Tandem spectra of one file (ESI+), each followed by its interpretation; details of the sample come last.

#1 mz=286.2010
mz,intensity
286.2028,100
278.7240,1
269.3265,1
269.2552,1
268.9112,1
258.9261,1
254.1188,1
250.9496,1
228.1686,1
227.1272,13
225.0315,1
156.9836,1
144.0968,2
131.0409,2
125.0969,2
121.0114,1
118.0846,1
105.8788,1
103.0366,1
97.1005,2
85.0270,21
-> Composition C15H28NO4+; not identified further. Class: Fatty Acyls. Estimated probability 1.00. Retention 2.9 min.
Peak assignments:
- 286.2028 precursor
- 227.1272 C12H19O4+
- 125.0969 C8H13O+
- 118.0846 C5H12NO2+
- 97.1005 C7H13+
- 85.0270 C4H5O2+

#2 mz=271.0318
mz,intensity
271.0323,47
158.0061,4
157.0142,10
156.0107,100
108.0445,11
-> [M+H]+, C9H10N4O2S2, Cc1nnc(NS(=O)(=O)c2ccc(N)cc2)s1, sulfamethizole [level 2] Regioisomers cannot be ruled out by MS2. Class: Benzenoids / Benzene and substituted derivatives. Retention 2.4 min.
Peak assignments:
- 271.0323 precursor
- 156.0107 C6H6NO2S+ (*S(=O)(=O)c1ccc(N)cc1)
- 108.0445 C6H6NO+

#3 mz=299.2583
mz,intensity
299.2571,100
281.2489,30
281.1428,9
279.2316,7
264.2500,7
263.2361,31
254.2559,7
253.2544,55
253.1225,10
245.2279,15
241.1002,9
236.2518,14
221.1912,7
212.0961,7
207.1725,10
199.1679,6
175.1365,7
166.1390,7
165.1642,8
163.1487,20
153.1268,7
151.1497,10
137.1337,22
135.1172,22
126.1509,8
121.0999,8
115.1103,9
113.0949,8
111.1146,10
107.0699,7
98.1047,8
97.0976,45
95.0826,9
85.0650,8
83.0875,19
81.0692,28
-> Composition C18H35O3+; not identified further. Estimated probability 0.97. Retention 4.8 min.
Possible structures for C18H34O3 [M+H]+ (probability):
- FA 18:1+1O, CCCCCCCCC1OC1CCCCCCCC(=O)O 7%
- none of these 93%
Peak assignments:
- 299.2571 precursor
- 281.2489 C18H33O2+
- 263.2361 C18H31O+
- 253.2544 C17H33O+
- 245.2279 C18H29+
- 221.1912 C15H25O+
- 199.1679 C12H23O2+
- 165.1642 C12H21+
- 163.1487 C12H19+
- 153.1268 C10H17O+
- 137.1337 C10H17+
- 135.1172 C10H15+
- 121.0999 C9H13+
- 115.1103 C7H15O+
- 113.0949 C7H13O+
- 107.0699 C4H11O3+
- 85.0650 C5H9O+
- 81.0692 C6H9+

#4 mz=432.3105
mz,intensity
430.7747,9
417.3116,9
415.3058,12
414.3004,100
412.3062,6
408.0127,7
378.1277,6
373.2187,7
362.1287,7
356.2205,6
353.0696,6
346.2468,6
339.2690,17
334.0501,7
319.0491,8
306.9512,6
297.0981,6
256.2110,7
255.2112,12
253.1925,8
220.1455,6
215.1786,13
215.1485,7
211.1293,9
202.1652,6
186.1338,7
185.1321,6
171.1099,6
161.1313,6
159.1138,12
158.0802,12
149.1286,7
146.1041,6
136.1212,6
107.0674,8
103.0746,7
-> Composition C26H42NO4+; not identified further. Estimated probability 0.99. Retention 3.4 min.
Peak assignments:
- 414.3004 C26H40NO3+
- 339.2690 C24H35O+
- 255.2112 C19H27+
- 253.1925 C19H25+
- 215.1786 C16H23+
- 185.1321 C14H17+
- 161.1313 C12H17+
- 158.0802 C7H12NO3+
- 103.0746 C5H11O2+

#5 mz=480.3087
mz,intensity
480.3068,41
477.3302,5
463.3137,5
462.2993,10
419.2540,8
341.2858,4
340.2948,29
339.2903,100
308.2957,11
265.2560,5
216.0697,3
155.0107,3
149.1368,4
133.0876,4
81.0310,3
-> LPE 18:1, C23H46NO7P, [M+H]+; lysophosphatidylethanolamine by its class-specific fragments. Retention 4.4 min.
Peak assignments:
- 462.2993 C23H45NO6P+
- 419.2540 C21H40O6P+
- 339.2903 C21H39O3+
- 308.2957 C20H38NO+

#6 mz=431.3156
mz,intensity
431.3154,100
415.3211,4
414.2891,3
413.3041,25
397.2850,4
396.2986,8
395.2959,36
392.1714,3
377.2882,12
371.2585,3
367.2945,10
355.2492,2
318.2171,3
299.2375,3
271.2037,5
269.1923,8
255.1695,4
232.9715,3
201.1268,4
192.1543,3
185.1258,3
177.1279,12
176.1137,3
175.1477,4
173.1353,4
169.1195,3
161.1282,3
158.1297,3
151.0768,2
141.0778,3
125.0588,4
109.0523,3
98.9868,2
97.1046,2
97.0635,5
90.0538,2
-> Composition C27H43O4+; not identified further. Estimated probability 0.98. Retention 4.4 min.
Peak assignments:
- 431.3154 precursor
- 413.3041 C27H41O3+
- 395.2959 C27H39O2+
- 371.2585 C24H35O3+
- 367.2945 C26H39O+
- 299.2375 C21H31O+
- 271.2037 C19H27O+
- 201.1268 C14H17O+
- 177.1279 C12H17O+
- 175.1477 C13H19+
- 125.0588 C7H9O2+
- 97.0635 C6H9O+

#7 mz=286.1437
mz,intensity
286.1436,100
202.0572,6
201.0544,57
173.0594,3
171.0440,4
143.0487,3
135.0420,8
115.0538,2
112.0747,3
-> Piperine, C17H19NO3, [M+H]+, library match (level 2). SMILES C1CCCN(C(=O)C=CC=Cc2ccc3c(c2)OCO3)C1. Belongs to Alkaloids and derivatives. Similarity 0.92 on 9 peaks. Retention 3.9 min.
Peak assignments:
- 286.1436 precursor
- 201.0544 C12H9O3+ (*C(=O)C=CC=Cc1ccc2c(c1)OCO2)
- 173.0594 C11H9O2+ (*C=CC=Cc1ccc2c(c1)OCO2)
- 171.0440 C11H7O2+
- 143.0487 C10H7O+
- 135.0420 C8H7O2+
- 115.0538 C9H7+
- 112.0747 C6H10NO+ (*C(=O)N1CCCCC1)

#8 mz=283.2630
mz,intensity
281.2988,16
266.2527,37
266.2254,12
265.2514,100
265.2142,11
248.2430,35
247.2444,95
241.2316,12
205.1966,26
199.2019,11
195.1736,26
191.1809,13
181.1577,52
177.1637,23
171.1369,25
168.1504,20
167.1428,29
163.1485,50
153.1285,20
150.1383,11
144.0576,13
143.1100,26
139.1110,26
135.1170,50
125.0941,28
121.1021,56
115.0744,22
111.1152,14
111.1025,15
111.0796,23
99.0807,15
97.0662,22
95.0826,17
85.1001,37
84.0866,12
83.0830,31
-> Composition C18H35O2+; not identified further. Estimated probability 0.99. Retention 4.7 min.
Peak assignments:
- 265.2514 C18H33O+
- 195.1736 C13H23O+
- 181.1577 C12H21O+
- 171.1369 C10H19O2+
- 167.1428 C11H19O+
- 153.1285 C10H17O+
- 139.1110 C9H15O+
- 135.1170 C10H15+
- 125.0941 C8H13O+
- 121.1021 C9H13+
- 115.0744 C6H11O2+
- 111.1152 C8H15+
- 111.0796 C7H11O+
- 99.0807 C6H11O+
- 97.0662 C6H9O+
- 85.1001 C6H13+

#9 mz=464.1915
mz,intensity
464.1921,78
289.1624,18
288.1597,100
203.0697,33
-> Ion C23H30NO9+, likely [M+H]+ of C23H29NO9; structure open. Class: Organooxygen compounds. Estimated probability 0.94. Retention 3.0 min.
Possible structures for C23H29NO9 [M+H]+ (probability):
- COc1cc(C=CC=CC(=O)N2CCCCC2)ccc1OC1OC(C(=O)O)C(O)C(O)C1O (in silico) 20%
- none of these 80%
Peak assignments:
- 464.1921 precursor
- 288.1597 C17H22NO3+
- 203.0697 C12H11O3+

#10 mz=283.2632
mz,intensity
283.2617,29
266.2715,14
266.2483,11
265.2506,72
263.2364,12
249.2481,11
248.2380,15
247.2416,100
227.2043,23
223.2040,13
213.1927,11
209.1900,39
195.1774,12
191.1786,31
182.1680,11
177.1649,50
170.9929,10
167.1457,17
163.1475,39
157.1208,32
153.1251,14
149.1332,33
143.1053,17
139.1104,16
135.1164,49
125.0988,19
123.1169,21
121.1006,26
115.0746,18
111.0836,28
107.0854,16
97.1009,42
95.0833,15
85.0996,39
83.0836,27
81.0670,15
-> Composition C18H35O2+; not identified further. Estimated probability 1.00. Retention 5.5 min.
Peak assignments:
- 283.2617 precursor
- 265.2506 C18H33O+
- 247.2416 C18H31+
- 223.2040 C15H27O+
- 209.1900 C14H25O+
- 157.1208 C9H17O2+
- 149.1332 C11H17+
- 143.1053 C8H15O2+
- 139.1104 C9H15O+
- 135.1164 C10H15+
- 123.1169 C9H15+
- 121.1006 C9H13+
- 115.0746 C6H11O2+
- 107.0854 C8H11+
- 97.1009 C7H13+
- 85.0996 C6H13+
- 83.0836 C6H11+

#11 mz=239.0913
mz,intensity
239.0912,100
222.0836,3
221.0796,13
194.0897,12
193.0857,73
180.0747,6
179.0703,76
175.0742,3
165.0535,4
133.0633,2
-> Composition C12H15O5+; not identified further. Estimated probability 1.00. Retention 2.7 min.
Peak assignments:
- 239.0912 precursor
- 221.0796 C12H13O4+
- 193.0857 C11H13O3+
- 179.0703 C10H11O3+
- 165.0535 C9H9O3+

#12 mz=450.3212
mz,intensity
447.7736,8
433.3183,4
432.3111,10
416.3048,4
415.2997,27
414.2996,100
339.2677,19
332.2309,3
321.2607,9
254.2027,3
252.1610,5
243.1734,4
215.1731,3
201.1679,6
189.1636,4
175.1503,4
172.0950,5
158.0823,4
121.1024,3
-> Formula C26H43NO5, ion [M+H]+. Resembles Glycoursodeoxycholic acid (CC(CCC(=O)NCC(=O)O)C1CCC2C3C(O)CC4CC(O)CCC4(C)C3CCC12C) but not peak for peak; possibly an isomer. Ambiguous: glycodeoxycholic acid (CC(CCC(=O)NCC(=O)O)C1CCC2C3CCC4CC(O)CCC4(C)C3CC(O)C12C) fits too. Retention 3.7 min.
Peak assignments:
- 432.3111 C26H42NO4+
- 414.2996 C26H40NO3+
- 339.2677 C24H35O+
- 321.2607 C17H37O5+
- 252.1610 C14H22NO3+
- 189.1636 C14H21+
- 158.0823 C7H12NO3+
- 121.1024 C9H13+

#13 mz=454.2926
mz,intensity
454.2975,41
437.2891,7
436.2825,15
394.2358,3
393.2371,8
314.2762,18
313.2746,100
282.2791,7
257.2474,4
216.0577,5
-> [M+H]+ of LPE 16:0, C21H44NO7P (rule-based lipid annotation). Retention 4.3 min.
Peak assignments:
- 436.2825 C21H43NO6P+
- 393.2371 C19H38O6P+
- 313.2746 C19H37O3+
- 282.2791 C18H36NO+

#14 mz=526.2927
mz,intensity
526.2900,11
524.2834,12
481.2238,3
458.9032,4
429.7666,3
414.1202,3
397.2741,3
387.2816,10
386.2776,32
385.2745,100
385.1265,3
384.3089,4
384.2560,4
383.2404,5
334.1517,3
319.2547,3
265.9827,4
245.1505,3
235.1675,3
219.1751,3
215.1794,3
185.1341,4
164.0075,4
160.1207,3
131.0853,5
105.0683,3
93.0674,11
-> lysophosphatidylethanolamine; LPE 22:6; C27H44NO7P; [M+H]+. Double-bond position and branching are not determined. Retention 4.2 min.
Peak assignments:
- 526.2900 precursor
- 385.2745 C25H37O3+
- 131.0853 C10H11+

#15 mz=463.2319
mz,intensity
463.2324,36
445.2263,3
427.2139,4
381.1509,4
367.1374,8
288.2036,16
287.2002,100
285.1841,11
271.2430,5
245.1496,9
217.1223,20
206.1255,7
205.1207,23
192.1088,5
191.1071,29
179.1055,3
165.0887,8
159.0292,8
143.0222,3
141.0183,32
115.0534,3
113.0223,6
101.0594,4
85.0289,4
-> Composition C25H35O8+; not identified further. Estimated probability 0.98. Retention 3.8 min.
Peak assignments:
- 463.2324 precursor
- 427.2139 C25H31O6+
- 381.1509 C19H25O8+
- 367.1374 C18H23O8+
- 287.2002 C19H27O2+
- 285.1841 C19H25O2+
- 271.2430 C20H31+
- 217.1223 C14H17O2+
- 205.1207 C13H17O2+
- 191.1071 C12H15O2+
- 165.0887 C10H13O2+
- 159.0292 C6H7O5+
- 141.0183 C6H5O4+
- 113.0223 C5H5O3+
- 101.0594 C5H9O2+
- 85.0289 C4H5O2+

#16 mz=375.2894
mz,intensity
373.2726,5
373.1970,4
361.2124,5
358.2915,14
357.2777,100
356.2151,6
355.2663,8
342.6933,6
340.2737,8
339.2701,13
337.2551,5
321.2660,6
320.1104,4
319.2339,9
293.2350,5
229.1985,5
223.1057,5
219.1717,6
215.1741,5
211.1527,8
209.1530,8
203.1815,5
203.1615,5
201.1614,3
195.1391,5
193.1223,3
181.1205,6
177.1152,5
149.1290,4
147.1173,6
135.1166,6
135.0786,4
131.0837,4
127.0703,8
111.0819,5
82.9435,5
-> Composition C24H39O3+; not identified further. Class: Steroids and steroid derivatives. Estimated probability 0.99. Retention 3.7 min.
Peak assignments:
- 357.2777 C24H37O2+
- 339.2701 C24H35O+
- 219.1717 C15H23O+
- 209.1530 C13H21O2+
- 203.1615 C11H23O3+
- 195.1391 C12H19O2+
- 181.1205 C11H17O2+
- 147.1173 C11H15+
- 135.1166 C10H15+
- 135.0786 C9H11O+

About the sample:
Organism or sample type: Homo sapiens
Instrument: maXis
Study: DrugMetabolism
Keywords: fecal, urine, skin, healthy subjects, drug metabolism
